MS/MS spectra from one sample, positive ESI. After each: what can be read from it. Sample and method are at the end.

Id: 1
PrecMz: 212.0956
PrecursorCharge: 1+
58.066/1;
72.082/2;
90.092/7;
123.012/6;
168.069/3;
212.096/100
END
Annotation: Ion formula C7H18NO4S+; adduct and structure open. Likely class: Organic sulfonic acids and derivatives. Observed at 159 s. Energy setting: 35.
Annotated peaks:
58.066 = C3H8N+
72.082 = C4H10N+
90.092 = C4H12NO+
123.012 = C3H7O3S+ (loss of C4H11NO)
168.069 = C5H14NO3S+ (loss of C2H4O)
212.096 = C7H18NO4S+ precursor

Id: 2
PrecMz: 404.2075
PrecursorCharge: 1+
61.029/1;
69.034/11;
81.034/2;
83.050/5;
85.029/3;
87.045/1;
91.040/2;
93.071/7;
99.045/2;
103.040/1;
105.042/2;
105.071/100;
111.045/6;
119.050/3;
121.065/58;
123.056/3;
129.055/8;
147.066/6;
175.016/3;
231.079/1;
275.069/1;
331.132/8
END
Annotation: Likely formula C22H26O6 ([M+NH4]+, ion C22H30NO6+). Observed at 159 s. Energy setting: 35.
Annotated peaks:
69.034 = C4H5O+
83.050 = C5H7O+
93.071 = C7H9+
105.071 = C8H9+
111.045 = C6H7O2+
121.065 = C8H9O+
129.055 = C6H9O3+
147.066 = C6H11O4+
Chance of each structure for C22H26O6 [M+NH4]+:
Cc1ccc(C2OC3COC(c4ccc(C)cc4)OC3C(C(O)CO)O2)cc1: 0.47
Cc1ccc(C2OCC(C(O)C(O)C3COC(c4ccc(C)cc4)O3)O2)cc1: 0.09
Cc1ccccc1C1OC2COC(c3ccccc3C)OC2C(C(O)CO)O1: 0.04
Cc1ccc(C2OCC(C3OC(c4ccc(C)cc4)OC3C(O)CO)O2)cc1: 0.03
none of these: 0.37

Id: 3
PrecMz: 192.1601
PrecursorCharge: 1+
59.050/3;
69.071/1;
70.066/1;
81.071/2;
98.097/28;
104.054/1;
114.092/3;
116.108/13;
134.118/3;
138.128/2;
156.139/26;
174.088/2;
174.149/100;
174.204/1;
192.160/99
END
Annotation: Putatively Triisopropanolamine (C9H21NO3, [M+H]+): CC(O)CN(CC(C)O)CC(C)O. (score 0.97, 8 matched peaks). Observed at 162 s. Energy setting: 35.
Annotated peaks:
59.050 = C3H7O+
81.071 = C6H9+
98.097 = C6H12N+ (loss of C3H10O3)
114.092 = C6H12NO+ (loss of C3H10O2)
116.108 = C6H14NO+ (loss of C3H8O2)
138.128 = C9H16N+ (loss of 3 H2O)
156.139 = C9H18NO+ (loss of 2 H2O)
174.149 = C9H20NO2+ (loss of H2O)
192.160 = C9H22NO3+ precursor

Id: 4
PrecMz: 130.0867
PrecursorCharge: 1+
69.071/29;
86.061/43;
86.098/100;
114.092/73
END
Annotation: Ion formula C6H12NO2+; adduct and structure open. Observed at 178 s. Energy setting: 35.
Annotated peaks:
69.071 = C5H9+ (loss of CH3NO2)
86.061 = C4H8NO+ (loss of C2H4O)
86.098 = C5H12N+ (loss of CO2)

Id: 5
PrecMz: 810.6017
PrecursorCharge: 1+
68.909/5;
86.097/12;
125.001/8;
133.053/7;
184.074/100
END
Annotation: [M+H]+ of PC 38:4, C46H84NO8P (rule-based lipid annotation). Observed at 178 s. Energy setting: 35.
Annotated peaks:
86.097 = C5H12N+
125.001 = C2H6O4P+
184.074 = C5H15NO4P+

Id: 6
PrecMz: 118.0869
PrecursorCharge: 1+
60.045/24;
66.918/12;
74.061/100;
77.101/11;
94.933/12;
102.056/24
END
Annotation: Ion formula C5H12NO2+; adduct and structure open. Observed at 181 s. Energy setting: 35.
Annotated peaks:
60.045 = C2H6NO+ (loss of C3H6O)
74.061 = C3H8NO+ (loss of C2H4O)
102.056 = C4H8NO2+ (loss of CH4)

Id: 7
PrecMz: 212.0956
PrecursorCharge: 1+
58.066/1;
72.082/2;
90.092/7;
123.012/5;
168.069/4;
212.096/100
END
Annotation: Ion formula C7H18NO4S+; adduct and structure open. Likely class: Organic sulfonic acids and derivatives. Observed at 190 s. Energy setting: 35.
Annotated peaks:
58.066 = C3H8N+
72.082 = C4H10N+
90.092 = C4H12NO+
123.012 = C3H7O3S+ (loss of C4H11NO)
168.069 = C5H14NO3S+ (loss of C2H4O)
212.096 = C7H18NO4S+ precursor

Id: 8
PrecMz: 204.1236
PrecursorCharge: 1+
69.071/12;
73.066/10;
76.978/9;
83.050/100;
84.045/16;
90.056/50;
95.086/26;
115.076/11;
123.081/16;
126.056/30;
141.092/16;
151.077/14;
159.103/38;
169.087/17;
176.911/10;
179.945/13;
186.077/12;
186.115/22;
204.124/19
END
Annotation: Ion formula C9H18NO4+; adduct and structure open. Likely class: Carboxylic acids and derivatives. Observed at 193 s. Energy setting: 35.
Annotated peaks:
69.071 = C5H9+
73.066 = C4H9O+
83.050 = C5H7O+
84.045 = C4H6NO+
90.056 = C3H8NO2+
95.086 = C7H11+
115.076 = C6H11O2+ (loss of C3H7NO2)
123.081 = C8H11O+ (loss of CH7NO3)
126.056 = C6H8NO2+ (loss of C3H10O2)
141.092 = C8H13O2+ (loss of CH5NO2)
151.077 = C9H11O2+ (loss of 2 H2O + NH3)
159.103 = C8H15O3+ (loss of CH3NO)
169.087 = C9H13O3+ (loss of H2O + NH3)
204.124 = C9H18NO4+ precursor

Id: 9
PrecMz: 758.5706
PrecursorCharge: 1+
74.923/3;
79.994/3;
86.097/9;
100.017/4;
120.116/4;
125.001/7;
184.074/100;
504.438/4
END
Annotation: Lipid: PC 34:2 (C42H80NO8P, [M+H]+). Observed at 196 s. Energy setting: 35.
Annotated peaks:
86.097 = C5H12N+
125.001 = C2H6O4P+
184.074 = C5H15NO4P+

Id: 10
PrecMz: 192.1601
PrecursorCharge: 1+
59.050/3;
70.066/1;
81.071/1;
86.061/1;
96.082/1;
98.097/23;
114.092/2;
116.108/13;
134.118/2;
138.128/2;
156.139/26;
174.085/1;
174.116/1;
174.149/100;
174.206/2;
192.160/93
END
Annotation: [M+H]+, C9H21NO3, CC(O)CN(CC(C)O)CC(C)O, Triisopropanolamine [level 2]. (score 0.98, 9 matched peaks). Observed at 196 s. Energy setting: 35.
Annotated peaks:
59.050 = C3H7O+
81.071 = C6H9+
96.082 = C6H10N+ (loss of C3H12O3)
98.097 = C6H12N+ (loss of C3H10O3)
114.092 = C6H12NO+ (loss of C3H10O2)
116.108 = C6H14NO+ (loss of C3H8O2)
138.128 = C9H16N+ (loss of 3 H2O)
156.139 = C9H18NO+ (loss of 2 H2O)
174.149 = C9H20NO2+ (loss of H2O)
192.160 = C9H22NO3+ precursor

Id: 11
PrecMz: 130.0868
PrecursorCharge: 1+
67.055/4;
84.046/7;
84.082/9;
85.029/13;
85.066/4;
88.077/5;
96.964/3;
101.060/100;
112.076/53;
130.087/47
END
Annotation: Ion formula C6H12NO2+; adduct and structure open. Observed at 199 s. Energy setting: 35.
Annotated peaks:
84.046 = C4H6NO+ (loss of C2H6O)
84.082 = C5H10N+ (loss of CH2O2)
85.029 = C4H5O2+ (loss of C2H7N)
88.077 = C4H10NO+ (loss of C2H2O)
101.060 = C5H9O2+ (loss of CH3N)
112.076 = C6H10NO+ (loss of H2O)
130.087 = C6H12NO2+ precursor

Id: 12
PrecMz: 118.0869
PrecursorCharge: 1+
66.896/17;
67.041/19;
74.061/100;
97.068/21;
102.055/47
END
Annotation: Ion formula C5H12NO2+; adduct and structure open. Observed at 203 s. Energy setting: 35.
Annotated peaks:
74.061 = C3H8NO+ (loss of C2H4O)
102.055 = C4H8NO2+ (loss of CH4)

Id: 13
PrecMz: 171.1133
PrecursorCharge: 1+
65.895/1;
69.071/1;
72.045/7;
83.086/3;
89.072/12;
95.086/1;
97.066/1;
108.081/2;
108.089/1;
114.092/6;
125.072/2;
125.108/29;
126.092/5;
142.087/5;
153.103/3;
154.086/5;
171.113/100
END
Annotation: Ion formula C8H15N2O2+; adduct and structure open. Observed at 206 s. Energy setting: 35.
Annotated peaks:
72.045 = C3H6NO+ (loss of C5H9NO)
83.086 = C6H11+ (loss of C2H4N2O2)
89.072 = C3H9N2O+ (loss of C5H6O)
108.081 = C7H10N+ (loss of CH5NO2)
114.092 = C6H12NO+ (loss of C2H3NO)
125.072 = C6H9N2O+ (loss of C2H6O)
125.108 = C7H13N2+ (loss of CH2O2)
126.092 = C7H12NO+ (loss of CH3NO)
142.087 = C7H12NO2+ (loss of CH3N)
153.103 = C8H13N2O+ (loss of H2O)
154.086 = C8H12NO2+ (loss of NH3)
171.113 = C8H15N2O2+ precursor
Chance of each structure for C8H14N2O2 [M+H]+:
1,5-diazecane-2,6-dione, O=C1CCCCNC(=O)CCN1: 0.10
none of these: 0.90

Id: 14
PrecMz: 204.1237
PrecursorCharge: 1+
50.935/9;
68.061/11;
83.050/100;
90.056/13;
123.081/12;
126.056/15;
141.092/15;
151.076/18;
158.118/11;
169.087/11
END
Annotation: Ion formula C9H18NO4+; adduct and structure open. Observed at 215 s. Energy setting: 35.
Annotated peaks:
83.050 = C5H7O+
90.056 = C3H8NO2+
123.081 = C8H11O+ (loss of CH7NO3)
126.056 = C6H8NO2+ (loss of C3H10O2)
141.092 = C8H13O2+ (loss of CH5NO2)
151.076 = C9H11O2+ (loss of 2 H2O + NH3)
158.118 = C8H16NO2+ (loss of CH2O2)
169.087 = C9H13O3+ (loss of H2O + NH3)

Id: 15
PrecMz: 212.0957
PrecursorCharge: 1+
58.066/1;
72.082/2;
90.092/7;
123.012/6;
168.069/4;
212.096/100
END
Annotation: Ion formula C7H18NO4S+; adduct and structure open. Likely class: Organic sulfonic acids and derivatives. Observed at 216 s. Energy setting: 35.
Annotated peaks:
58.066 = C3H8N+
72.082 = C4H10N+
90.092 = C4H12NO+
123.012 = C3H7O3S+ (loss of C4H11NO)
168.069 = C5H14NO3S+ (loss of C2H4O)
212.096 = C7H18NO4S+ precursor

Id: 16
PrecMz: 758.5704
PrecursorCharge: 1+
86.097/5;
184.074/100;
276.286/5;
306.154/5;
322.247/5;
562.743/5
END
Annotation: Lipid: PC 34:2 (C42H80NO8P, [M+H]+). Observed at 222 s. Energy setting: 35.
Annotated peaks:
86.097 = C5H12N+
184.074 = C5H15NO4P+

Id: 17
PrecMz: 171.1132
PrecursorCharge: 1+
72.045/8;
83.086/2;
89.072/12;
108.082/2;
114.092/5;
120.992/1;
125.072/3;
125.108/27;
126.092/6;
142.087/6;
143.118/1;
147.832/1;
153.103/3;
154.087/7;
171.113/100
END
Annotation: Ion formula C8H15N2O2+; adduct and structure open. Observed at 228 s. Energy setting: 35.
Annotated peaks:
72.045 = C3H6NO+ (loss of C5H9NO)
83.086 = C6H11+ (loss of C2H4N2O2)
89.072 = C3H9N2O+ (loss of C5H6O)
108.082 = C7H10N+ (loss of CH5NO2)
114.092 = C6H12NO+ (loss of C2H3NO)
125.072 = C6H9N2O+ (loss of C2H6O)
125.108 = C7H13N2+ (loss of CH2O2)
126.092 = C7H12NO+ (loss of CH3NO)
142.087 = C7H12NO2+ (loss of CH3N)
153.103 = C8H13N2O+ (loss of H2O)
154.087 = C8H12NO2+ (loss of NH3)
171.113 = C8H15N2O2+ precursor
Chance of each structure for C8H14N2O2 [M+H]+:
1,5-diazecane-2,6-dione, O=C1CCCCNC(=O)CCN1: 0.10
none of these: 0.90

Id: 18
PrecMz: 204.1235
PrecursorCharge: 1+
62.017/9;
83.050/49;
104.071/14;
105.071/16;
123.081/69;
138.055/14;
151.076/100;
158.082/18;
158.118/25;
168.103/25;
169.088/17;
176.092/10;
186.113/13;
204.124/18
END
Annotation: Ion formula C9H18NO4+; adduct and structure open. Observed at 238 s. Energy setting: 35.
Annotated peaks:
83.050 = C5H7O+
104.071 = C4H10NO2+
105.071 = C8H9+ (loss of CH9NO4)
123.081 = C8H11O+ (loss of CH7NO3)
138.055 = C7H8NO2+ (loss of C2H10O2)
151.076 = C9H11O2+ (loss of 2 H2O + NH3)
158.082 = C7H12NO3+ (loss of C2H6O)
158.118 = C8H16NO2+ (loss of CH2O2)
168.103 = C9H14NO2+ (loss of 2 H2O)
176.092 = C7H14NO4+ (loss of C2H4)
186.113 = C9H16NO3+ (loss of H2O)
204.124 = C9H18NO4+ precursor

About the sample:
Organism or sample type: Mus musculus
Mass spectrometer: Thermo Q Exactive Orbitrap
Preparation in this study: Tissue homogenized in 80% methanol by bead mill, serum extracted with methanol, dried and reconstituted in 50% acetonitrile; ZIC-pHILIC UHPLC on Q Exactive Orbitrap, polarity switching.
This injection: treatment: 13C-glucose infusion of dam for 3 hours; health: diabetic pregnancy (hyperglycemic); time: embryonic day 10; material: fetal heart; genotype: Akita diabetic dam
Title: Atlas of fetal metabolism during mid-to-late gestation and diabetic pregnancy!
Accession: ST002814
